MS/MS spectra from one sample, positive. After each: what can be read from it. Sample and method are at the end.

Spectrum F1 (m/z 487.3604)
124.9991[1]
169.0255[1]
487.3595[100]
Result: Likely formula C25H52O7 ([M+Na]+, ion C25H52NaO7+). Likely class: Organooxygen compounds. This ion alone may not settle the call. (p = 0.91). Observed at 625 s.

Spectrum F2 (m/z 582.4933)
57.0701[47] (C4H9+)
59.0494[18] (C3H7O+)
60.9358[7]
69.0700[18] (C5H9+)
71.0850[100] (C5H11+)
83.0855[14] (C6H11+)
85.1007[99] (C6H13+)
87.0442[21] (C4H7O2+)
89.0592[50]
97.1013[16] (C7H13+)
99.1166[18] (C7H15+)
103.0747[26] (C5H11O2+)
111.1164[39] (C8H15+)
113.1325[12] (C8H17+)
125.1323[24] (C9H17+)
127.1480[12] (C9H19+)
131.1064[10] (C7H15O2+)
133.0853[27]
142.9609[7]
147.1005[24] (C7H15O3+)
205.1431[9] (C10H21O4+)
285.2796[8]
Result: Likely formula C31H64O8 ([M+NH4]+, ion C31H68NO8+). (p = 0.96). Observed at 657 s.
Chance of each structure for C31H64O8 [M+NH4]+: CCCCCCCCCCCCCOCC(C)OCC(C)OCC(C)OCC(C)OCCOCCOCCO (11%) | CCCCCCCCCCCCCOCCOCC(C)OCC(C)OCC(C)OCC(C)OCCOCCO (in silico) (9%) | not listed (80%)

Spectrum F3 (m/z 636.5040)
283.2624[12] (C18H35O2+)
309.2782[10] (C20H37O2+)
337.3091[100] (C22H41O2+)
401.2187[4]
402.2213[5]
Result: Likely formula C34H66O9 ([M+NH4]+, ion C34H70NO9+). (p = 0.91). Observed at 675 s.
Chance of each structure for C34H66O9 [M+NH4]+: CCCCCCCCC=CCCCCCCCCCC(=O)OCCOCCOCCOCCOCCOCCOCCO (44%) | CC(=CC(=O)OCCOCCOCCOCCOCCOCCOCCO)CCCC(C)CCCC(C)CCCC(C)C (in silico) (7%) | not listed (49%)

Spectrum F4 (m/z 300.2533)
90.0544[100] (C3H8NO2+)
95.0853[5] (C7H11+)
282.1928[5]
Result: Neutral formula C17H33NO3 ([M+H]+); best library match Ala-C14:0, SMILES CCCCCCCCCCCCCC(=O)NC(C)C(=O)O. Chain isomers are possible. Observed at 595 s.

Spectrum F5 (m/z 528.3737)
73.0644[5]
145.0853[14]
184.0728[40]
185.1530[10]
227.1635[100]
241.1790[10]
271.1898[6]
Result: No annotation. Observed at 505 s.

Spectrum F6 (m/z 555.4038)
95.0853[8] (C7H11+)
107.0848[8] (C8H11+)
109.1005[9] (C8H13+)
119.0848[8] (C9H11+)
121.1008[13] (C9H13+)
131.0852[9] (C10H11+)
133.1004[14] (C10H13+)
135.1168[10] (C10H15+)
145.1009[8] (C11H13+)
147.1166[11] (C11H15+)
149.1320[9] (C11H17+)
159.1158[9] (C12H15+)
187.1472[9] (C14H19+)
203.1794[9] (C15H23+)
213.1634[10] (C16H21+)
215.1795[9] (C16H23+)
229.1571[8] (C16H21O+)
231.1738[15] (C16H23O+)
445.3433[8] (C32H45O+ loss of C3H10O4)
463.3558[25] (C32H47O2+ loss of C3H8O3)
537.3919[17] (C35H53O4+ loss of H2O)
555.4004[100] (C35H55O5+ (precursor))
Result: Composition C35H55O5+; not identified further. (p = 0.98). Observed at 649 s.

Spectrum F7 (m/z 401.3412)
81.0697[4] (C6H9+)
83.0852[4] (C6H11+)
95.0852[9] (C7H11+)
97.1011[4] (C7H13+)
107.0854[3] (C8H11+)
109.1009[7] (C8H13+)
137.1323[4] (C10H17+)
147.1172[4] (C11H15+)
157.1010[4] (C12H13+)
207.1157[4]
209.1322[3] (C16H17+ loss of C11H28O2)
235.1116[5]
237.1279[3]
247.1483[3]
261.1274[7]
263.1441[7]
289.1590[5]
304.1820[6]
365.3180[12] (C27H41+ loss of 2 H2O)
383.3294[19] (C27H43O+ loss of H2O)
386.2613[5]
401.3375[100] (C27H45O2+ (precursor))
Result: Composition C27H45O2+; not identified further. (p = 1.00). Observed at 684 s.
Chance of each structure for C27H44O2 [M+H]+: alfacalcidol, C=C1C(=CC=C2CCCC3(C)C2CCC3C(C)CCCC(C)C)CC(O)CC1O (25%) | 7-Oxocholesterol, CC(C)CCCC(C)C1CCC2C3C(=O)C=C4CC(O)CCC4(C)C3CCC12C (10%) | CC(C)CCCC(C)C1CCC2C3CC4=C5CC(O)CC(O4)C5(C)C3CCC12C (8%) | 25-epoxycholesterol, CC(CCC1OC1(C)C)C1CCC2C3CC=C4CC(O)CCC4(C)C3CCC12C (6%) | not listed (51%)

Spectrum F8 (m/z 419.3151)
57.0697[11] (C4H9+)
71.0850[59] (C5H11+)
85.1005[43] (C6H13+)
149.0226[100] (C8H5O3+)
167.0328[6] (C8H7O4+)
210.0139[4]
Result: Best formula C26H42O4 as [M+H]+; not identified further. Observed at 687 s.

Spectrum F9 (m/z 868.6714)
199.1680[7] (C12H23O2+)
227.1996[100] (C14H27O2+)
241.2153[31] (C15H29O2+)
255.2309[95] (C16H31O2+)
283.2625[7] (C18H35O2+)
Result: Likely formula C46H90O13 ([M+NH4]+, ion C46H94NO13+). (p = 0.90). Observed at 751 s.
Chance of each structure for C46H90O13 [M+NH4]+: CCCCCCCCCCCCCC(=O)OCCOCCOCCOCCOCCOCCOCCOCCOCCOCCOC(=O)CCCCCCCCCCC (in silico) (22%) | not listed (78%)

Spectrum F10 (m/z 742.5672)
57.0695[11] (C4H9+)
71.0849[25] (C5H11+)
83.0849[4] (C6H11+)
85.1006[27] (C6H13+)
89.0590[16] (C4H9O2+)
103.0747[8] (C5H11O2+)
111.1163[9] (C8H15+)
125.1317[5] (C9H17+)
133.0853[14] (C6H13O3+)
147.1009[6] (C7H15O3+)
311.2928[100] (C20H39O2+)
491.2542[5]
493.2711[8]
Result: Likely formula C38H76O12 ([M+NH4]+, ion C38H80NO12+). (p = 0.94). Observed at 672 s.
Chance of each structure for C38H76O12 [M+NH4]+: CCCCCCCCCCCCCCCCCC(=O)OCCOCCOCCOCCOCCOCCOCCOCCOCCOCCO (44%) | not listed (56%)

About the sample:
Source given for the study: environmental samples
MS platform: LTQ Orbitrap Elite
Latitude and longitude as deposited: 32.54 N, 117.13 W
Material: seawater or river water
Site: Border Field
Extract: PPL solid-phase extraction
Setting: surf zone
Method: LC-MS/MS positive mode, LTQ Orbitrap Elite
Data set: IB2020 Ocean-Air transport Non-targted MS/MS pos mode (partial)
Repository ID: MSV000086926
